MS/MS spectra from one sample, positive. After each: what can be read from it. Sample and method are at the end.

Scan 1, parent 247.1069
158.060; 1000 [C10H8NO+ loss of C3H7NO2]
202.050; 894 [C11H8NO3+ loss of C2H7N]
99.092; 387 [C5H11N2+ loss of C8H4O3]
173.070; 387 [C10H9N2O+ loss of C3H6O2]
229.097; 313 [C13H13N2O2+ loss of H2O]
174.055; 303 [C10H8NO2+ loss of C3H7NO]
201.067; 192
175.086; 174 [C10H11N2O+ loss of C3H4O2]
149.023; 147 [C8H5O3+ loss of C5H10N2]
130.065; 144 [C9H8N+ loss of C4H7NO3]
132.044; 110 [C8H6NO+ loss of C5H9NO2]
82.065; 107 [C5H8N+ loss of C8H7NO3]
157.076; 106 [C10H9N2+ loss of C3H6O3]
219.076; 102 [C11H11N2O3+ loss of C2H4]
148.039; 58 [C8H6NO2+ loss of C5H9NO]
229.060; 43
156.044; 40
185.071; 38
Result: Likely formula C13H14N2O3 ([M+H]+, ion C13H15N2O3+). RT = 9.9 min

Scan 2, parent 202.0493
174.055; 1000 [C10H8NO2+ loss of CO]
202.050; 404 [C11H8NO3+ precursor]
156.044; 191 [C10H6NO+ loss of CH2O2]
130.065; 25
190.050; 25
Result: The ion is C11H8NO3+. RT = 9.9 min

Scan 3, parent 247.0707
158.060; 1000 [C10H8NO+ loss of C2H3NO3]
202.050; 971 [C11H8NO3+ loss of CH3NO]
201.042; 603 [C11H7NO3+•]
173.071; 410 [C10H9N2O+ loss of C2H2O3]
174.055; 315 [C10H8NO2+ loss of C2H3NO2]
201.065; 203 [C11H9N2O2+ loss of CH2O2]
175.086; 177 [C10H11N2O+ loss of C2O3]
166.073; 141
130.065; 137 [C9H8N+ loss of C3H3NO4]
132.044; 92 [C8H6NO+ loss of C4H5NO3]
219.076; 84 [C11H11N2O3+ loss of CO]
157.076; 74 [C10H9N2+ loss of C2H2O4]
229.061; 61 [C12H9N2O3+ loss of H2O]
70.065; 49
185.071; 47 [C11H9N2O+ loss of CH2O3]
99.092; 37
212.044; 34
146.059; 31
Result: Likely formula C12H10N2O4 ([M+H]+, ion C12H11N2O4+). RT = 10.0 min.
Possible structures for C12H10N2O4 [M+H]+ (probability): O=C1NC2(C(=O)O)CCC(=O)N2c2ccccc21 (15%); none of these (85%)

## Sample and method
Species: Homo sapiens
Preparation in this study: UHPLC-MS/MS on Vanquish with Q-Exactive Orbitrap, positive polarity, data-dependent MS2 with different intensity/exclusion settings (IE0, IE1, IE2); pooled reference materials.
Run details: material: serum (reference material SRM 909c); method: LC-MS/MS positive, data-dependent MS2 setting IE2
Data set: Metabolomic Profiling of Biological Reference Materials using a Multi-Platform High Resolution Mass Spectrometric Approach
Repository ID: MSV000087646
